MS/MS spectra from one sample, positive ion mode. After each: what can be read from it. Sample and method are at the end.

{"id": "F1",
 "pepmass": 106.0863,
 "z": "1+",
 "peakList": [[60.0445, 85, "C2H6NO+ loss of C2H6O"], [62.0274, 20], [70.0652, 485, "C4H8N+ loss of 2 H2O"], [88.0395, 22], [88.0756, 945, "C4H10NO+ loss of H2O"], [106.0862, 999, "precursor"]]}
ID: Best structure, with high confidence: Diethanolamine, OCCNCCO (C4H11NO2, [M+H]+). Class: Organonitrogen compounds. Retention time: 11.1 min.
Possible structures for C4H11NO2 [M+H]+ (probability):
Diethanolamine, OCCNCCO 92%
something else 8%

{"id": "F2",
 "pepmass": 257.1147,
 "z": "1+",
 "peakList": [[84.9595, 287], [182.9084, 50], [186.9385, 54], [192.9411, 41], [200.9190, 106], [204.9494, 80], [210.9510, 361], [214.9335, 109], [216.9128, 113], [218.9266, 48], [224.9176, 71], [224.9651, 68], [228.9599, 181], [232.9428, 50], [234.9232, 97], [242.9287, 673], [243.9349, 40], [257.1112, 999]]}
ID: Unknown. Retention time: 11.5 min.

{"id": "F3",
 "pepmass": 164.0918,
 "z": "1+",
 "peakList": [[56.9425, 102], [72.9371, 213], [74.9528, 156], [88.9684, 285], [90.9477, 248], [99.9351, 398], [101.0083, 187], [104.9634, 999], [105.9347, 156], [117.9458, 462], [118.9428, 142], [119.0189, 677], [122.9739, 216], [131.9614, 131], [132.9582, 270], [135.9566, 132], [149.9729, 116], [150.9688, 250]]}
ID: Not annotated. Retention time: 11.1 min.

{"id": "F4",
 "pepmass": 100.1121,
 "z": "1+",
 "peakList": [[55.0544, 397, "C4H7+ loss of C2H7N"], [56.0497, 52, "C3H6N+ loss of C3H8"], [59.0492, 99], [68.9823, 42], [70.0648, 84, "C4H8N+ loss of C2H6"], [72.0442, 50], [83.0486, 60], [83.0854, 999, "C6H11+ loss of NH3"], [84.0880, 41], [100.1119, 383, "precursor"]]}
ID: The ion is C6H14N+. Class: Organonitrogen compounds. Retention time: 11.0 min.

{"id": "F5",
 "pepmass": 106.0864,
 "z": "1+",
 "peakList": [[60.0444, 81, "C2H6NO+ loss of C2H6O"], [68.0490, 23], [70.0652, 548, "C4H8N+ loss of 2 H2O"], [79.0543, 25], [88.0757, 856, "C4H10NO+ loss of H2O"], [88.9457, 20], [91.0545, 28], [106.0862, 999, "precursor"]]}
ID: The ion is C4H12NO2+. Class: Organonitrogen compounds. Retention time: 11.5 min.

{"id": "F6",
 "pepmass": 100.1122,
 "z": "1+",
 "peakList": [[52.9106, 35], [55.0544, 452, "C4H7+ loss of C2H7N"], [59.0493, 168], [70.0651, 93, "C4H8N+ loss of C2H6"], [72.0444, 73], [72.0811, 36], [82.0288, 39], [83.0493, 64], [83.0854, 999, "C6H11+ loss of NH3"], [84.0885, 64], [86.9931, 53], [100.1117, 365, "precursor"]]}
ID: The ion is C6H14N+. Class: Organonitrogen compounds. Retention time: 11.0 min.

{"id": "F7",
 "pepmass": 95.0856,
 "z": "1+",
 "peakList": [[55.0546, 131, "C4H7+ loss of C3H4"], [65.0388, 19], [67.0542, 512, "C5H7+ loss of C2H4"], [93.0699, 109], [95.0854, 999, "precursor"]]}
ID: The ion is C7H11+. Retention time: 10.9 min.

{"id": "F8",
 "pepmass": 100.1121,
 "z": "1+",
 "peakList": [[55.0545, 438, "C4H7+ loss of C2H7N"], [59.0490, 107], [70.0649, 61, "C4H8N+ loss of C2H6"], [82.0641, 42], [83.0122, 42], [83.0490, 66], [83.0855, 999, "C6H11+ loss of NH3"], [100.1119, 357, "precursor"]]}
ID: The ion is C6H14N+. Retention time: 11.4 min.

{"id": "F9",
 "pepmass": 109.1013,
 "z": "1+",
 "peakList": [[55.0544, 41, "C4H7+ loss of C4H6"], [67.0543, 655, "C5H7+ loss of C3H6"], [79.0540, 35, "C6H7+ loss of C2H6"], [81.0699, 232, "C6H9+ loss of C2H4"], [94.0411, 23], [107.0853, 30], [109.1010, 999, "precursor"]]}
ID: The ion is C8H13+. Retention time: 10.9 min.

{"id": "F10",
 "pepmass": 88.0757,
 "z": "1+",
 "peakList": [[56.9648, 22], [57.0337, 141, "C3H5O+ loss of CH5N"], [58.0654, 54, "C3H8N+ loss of CH2O"], [60.0810, 260, "C3H10N+ loss of CO"], [70.0655, 191, "C4H8N+ loss of H2O"], [70.0734, 43], [71.0125, 113], [72.0446, 57, "C3H6NO+ loss of CH4"], [72.9977, 63], [88.0756, 999, "precursor"]]}
ID: The ion is C4H10NO+. Retention time: 11.4 min.

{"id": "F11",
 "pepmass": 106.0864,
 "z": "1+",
 "peakList": [[60.0446, 61, "C2H6NO+ loss of C2H6O"], [70.0651, 512, "C4H8N+ loss of 2 H2O"], [79.0541, 41], [88.0756, 810, "C4H10NO+ loss of H2O"], [91.0543, 37], [106.0862, 999, "precursor"]]}
ID: Best structure, with high confidence: Diethanolamine, OCCNCCO (C4H11NO2, [M+H]+). Class: Organonitrogen compounds. Retention time: 11.1 min.
Possible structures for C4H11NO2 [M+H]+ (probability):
Diethanolamine, OCCNCCO 92%
something else 8%

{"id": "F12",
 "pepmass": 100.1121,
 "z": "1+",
 "peakList": [[51.9429, 44], [55.0545, 444, "C4H7+ loss of C2H7N"], [56.0496, 75, "C3H6N+ loss of C3H8"], [59.0492, 63], [72.0446, 68], [72.0808, 53, "C4H10N+ loss of C2H4"], [82.0283, 43], [83.0493, 74], [83.0854, 999, "C6H11+ loss of NH3"], [86.9933, 42], [100.1115, 374, "precursor"]]}
ID: The ion is C6H14N+. Class: Organonitrogen compounds. Retention time: 10.9 min.

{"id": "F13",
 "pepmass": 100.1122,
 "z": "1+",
 "peakList": [[55.0546, 429, "C4H7+ loss of C2H7N"], [59.0495, 97], [70.0650, 65, "C4H8N+ loss of C2H6"], [72.0442, 106], [72.0806, 64, "C4H10N+ loss of C2H4"], [83.0487, 52], [83.0855, 999, "C6H11+ loss of NH3"], [86.9928, 49], [100.1118, 344, "precursor"]]}
ID: The ion is C6H14N+. Class: Organonitrogen compounds. Retention time: 11.5 min.

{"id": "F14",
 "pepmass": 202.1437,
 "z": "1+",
 "peakList": [[67.0541, 93, "C5H7+ loss of C5H13NO3"], [79.0542, 369, "C6H7+ loss of C4H13NO3"], [81.0702, 123, "C6H9+ loss of C4H11NO3"], [82.0650, 160, "C5H8N+ loss of C5H12O3"], [83.0852, 119, "C6H11+ loss of C4H9NO3"], [97.1009, 71, "C7H13+ loss of C3H7NO3"], [107.0855, 323, "C8H11+ loss of C2H9NO3"], [108.9408, 120], [108.9590, 75], [109.9601, 80], [110.9564, 197], [124.1121, 999, "C8H14N+ loss of C2H6O3"], [126.9527, 72], [155.9674, 143], [156.9621, 208], [170.1186, 144], [171.0619, 101], [188.9982, 140]]}
ID: C10H20NO3+; most likely C10H19NO3 as [M+H]+. No structure assigned. Retention time: 11.4 min.

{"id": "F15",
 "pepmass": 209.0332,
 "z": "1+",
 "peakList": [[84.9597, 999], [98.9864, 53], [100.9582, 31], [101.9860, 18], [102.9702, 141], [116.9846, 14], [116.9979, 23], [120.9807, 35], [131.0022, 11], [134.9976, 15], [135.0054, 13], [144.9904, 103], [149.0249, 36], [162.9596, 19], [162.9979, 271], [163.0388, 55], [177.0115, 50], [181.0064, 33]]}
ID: No confident match or formula. Retention time: 11.3 min.

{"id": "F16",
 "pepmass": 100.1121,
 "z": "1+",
 "peakList": [[55.0546, 418, "C4H7+ loss of C2H7N"], [56.0498, 64, "C3H6N+ loss of C3H8"], [58.0649, 35], [59.0493, 75], [70.0652, 73, "C4H8N+ loss of C2H6"], [72.0451, 48], [72.0807, 36], [83.0497, 64], [83.0855, 999, "C6H11+ loss of NH3"], [86.9921, 43], [100.1120, 366, "precursor"]]}
ID: The ion is C6H14N+. Class: Organonitrogen compounds. Retention time: 11.4 min.

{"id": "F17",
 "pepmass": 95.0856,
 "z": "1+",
 "peakList": [[55.0544, 140, "C4H7+ loss of C3H4"], [67.0544, 533, "C5H7+ loss of C2H4"], [93.0693, 103], [95.0854, 999, "precursor"]]}
ID: The ion is C7H11+. Retention time: 11.0 min.

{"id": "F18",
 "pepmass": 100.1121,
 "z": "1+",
 "peakList": [[55.0544, 409, "C4H7+ loss of C2H7N"], [59.0493, 109], [70.0652, 60, "C4H8N+ loss of C2H6"], [72.0442, 53], [82.0649, 56], [83.0484, 50], [83.0854, 999, "C6H11+ loss of NH3"], [86.9929, 47], [100.1118, 414, "precursor"]]}
ID: The ion is C6H14N+. Class: Organonitrogen compounds. Retention time: 11.2 min.

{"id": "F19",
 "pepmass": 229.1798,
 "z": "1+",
 "peakList": [[67.0543, 127, "C5H7+ loss of C8H18O3"], [69.0700, 128, "C5H9+ loss of C8H16O3"], [81.0698, 389, "C6H9+ loss of C7H16O3"], [83.0852, 133, "C6H11+ loss of C7H14O3"], [85.0647, 117, "C5H9O+ loss of C8H16O2"], [95.0855, 999, "C7H11+ loss of C6H14O3"], [97.0645, 118, "C6H9O+ loss of C7H16O2"], [109.1010, 235, "C8H13+ loss of C5H12O3"], [119.0859, 103, "C9H11+ loss of C4H14O3"], [132.9025, 788], [133.1015, 157, "C10H13+ loss of C3H12O3"], [135.1169, 98, "C10H15+ loss of C3H10O3"], [137.1325, 114, "C10H17+ loss of C3H8O3"], [150.9135, 83], [161.1323, 493, "C12H17+ loss of CH8O3"], [179.1429, 352, "C12H19O+ loss of CH6O2"], [197.1535, 123, "C12H21O2+ loss of CH4O"], [215.1634, 97, "C12H23O3+ loss of CH2"]]}
ID: C13H25O3+; most likely C13H24O3 as [M+H]+. No structure assigned. Retention time: 11.0 min.

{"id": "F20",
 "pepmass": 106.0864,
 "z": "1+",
 "peakList": [[56.9650, 27], [60.0445, 82, "C2H6NO+ loss of C2H6O"], [70.0651, 477, "C4H8N+ loss of 2 H2O"], [79.0542, 30], [88.0756, 826, "C4H10NO+ loss of H2O"], [91.0542, 39], [99.8700, 23], [100.0520, 20], [106.0862, 999, "precursor"]]}
ID: The ion is C4H12NO2+. Class: Organonitrogen compounds. Retention time: 10.9 min.

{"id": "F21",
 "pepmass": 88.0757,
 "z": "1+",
 "peakList": [[57.0337, 130, "C3H5O+ loss of CH5N"], [58.0653, 65, "C3H8N+ loss of CH2O"], [60.0811, 254, "C3H10N+ loss of CO"], [70.0653, 202, "C4H8N+ loss of H2O"], [70.0729, 40], [71.0128, 84], [72.0442, 43, "C3H6NO+ loss of CH4"], [72.9980, 76], [88.0756, 999, "precursor"]]}
ID: The ion is C4H10NO+. Retention time: 11.0 min.

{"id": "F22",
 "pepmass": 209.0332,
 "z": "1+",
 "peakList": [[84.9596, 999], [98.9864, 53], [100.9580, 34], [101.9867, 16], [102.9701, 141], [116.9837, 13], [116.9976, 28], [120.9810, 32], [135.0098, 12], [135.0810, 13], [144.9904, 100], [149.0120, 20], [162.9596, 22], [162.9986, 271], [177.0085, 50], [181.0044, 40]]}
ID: No confident match or formula. Retention time: 11.0 min.

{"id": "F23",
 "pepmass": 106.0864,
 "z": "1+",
 "peakList": [[60.0445, 92, "C2H6NO+ loss of C2H6O"], [70.0651, 497, "C4H8N+ loss of 2 H2O"], [79.0536, 24], [88.0757, 837, "C4H10NO+ loss of H2O"], [89.0790, 22], [106.0862, 999, "precursor"]]}
ID: Best structure, with high confidence: Diethanolamine, OCCNCCO (C4H11NO2, [M+H]+). Retention time: 11.5 min.
Possible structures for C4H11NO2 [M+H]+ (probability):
Diethanolamine, OCCNCCO 92%
something else 8%

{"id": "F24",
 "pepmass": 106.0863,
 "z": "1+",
 "peakList": [[55.9344, 25], [60.0444, 73, "C2H6NO+ loss of C2H6O"], [70.0651, 529, "C4H8N+ loss of 2 H2O"], [72.9377, 19], [79.0537, 20], [88.0756, 873, "C4H10NO+ loss of H2O"], [91.0543, 47], [106.0862, 999, "precursor"]]}
ID: Best structure, with high confidence: Diethanolamine, OCCNCCO (C4H11NO2, [M+H]+). Class: Organonitrogen compounds. Retention time: 11.2 min.
Possible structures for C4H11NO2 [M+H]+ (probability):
Diethanolamine, OCCNCCO 92%
something else 8%

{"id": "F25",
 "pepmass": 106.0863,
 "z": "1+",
 "peakList": [[60.0443, 91, "C2H6NO+ loss of C2H6O"], [70.0651, 559, "C4H8N+ loss of 2 H2O"], [79.0540, 25], [88.0756, 948, "C4H10NO+ loss of H2O"], [89.0790, 21], [91.0544, 35], [106.0861, 999, "precursor"]]}
ID: The ion is C4H12NO2+. Class: Organonitrogen compounds. Retention time: 11.4 min.

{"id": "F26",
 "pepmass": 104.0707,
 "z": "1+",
 "peakList": [[58.0653, 999, "C3H8N+ loss of CH2O2"], [71.9516, 73], [86.0594, 151, "C4H8NO+ loss of H2O"], [104.0695, 375, "precursor"]]}
ID: C4H10NO2+; most likely C4H9NO2 as [M+H]+. No structure assigned. Retention time: 11.1 min.
Possible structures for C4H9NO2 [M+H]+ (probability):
3-amino-1-hydroxybutan-2-one, CC(N)C(=O)CO 28%
1-amino-1-hydroxybutan-2-one, CCC(=O)C(N)O 10%
N-Ethylglycine, CCNCC(=O)O 8%
something else 54%

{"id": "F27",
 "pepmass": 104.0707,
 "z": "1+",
 "peakList": [[58.0653, 999, "C3H8N+ loss of CH2O2"], [71.9518, 90], [72.9368, 59], [86.0599, 83, "C4H8NO+ loss of H2O"], [87.0437, 53, "C4H7O2+ loss of NH3"], [104.0693, 341, "precursor"]]}
ID: The ion is C4H10NO2+. Class: Carboxylic acids and derivatives. Retention time: 11.3 min.

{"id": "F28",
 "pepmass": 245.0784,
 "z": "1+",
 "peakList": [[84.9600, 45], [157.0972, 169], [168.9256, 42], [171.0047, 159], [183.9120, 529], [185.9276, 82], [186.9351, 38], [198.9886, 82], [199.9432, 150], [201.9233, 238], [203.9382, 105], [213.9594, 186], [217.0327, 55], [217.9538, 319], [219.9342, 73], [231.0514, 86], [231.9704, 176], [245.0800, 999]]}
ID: Not annotated. Retention time: 11.1 min.

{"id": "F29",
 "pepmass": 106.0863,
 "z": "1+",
 "peakList": [[56.9651, 43], [60.0444, 83, "C2H6NO+ loss of C2H6O"], [70.0652, 540, "C4H8N+ loss of 2 H2O"], [79.0544, 32], [88.0756, 942, "C4H10NO+ loss of H2O"], [91.0536, 49], [106.0861, 999, "precursor"]]}
ID: The ion is C4H12NO2+. Class: Organonitrogen compounds. Retention time: 11.0 min.

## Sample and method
Study organism: Mus musculus
Mass spectrometer: Q Exactive HF
Title: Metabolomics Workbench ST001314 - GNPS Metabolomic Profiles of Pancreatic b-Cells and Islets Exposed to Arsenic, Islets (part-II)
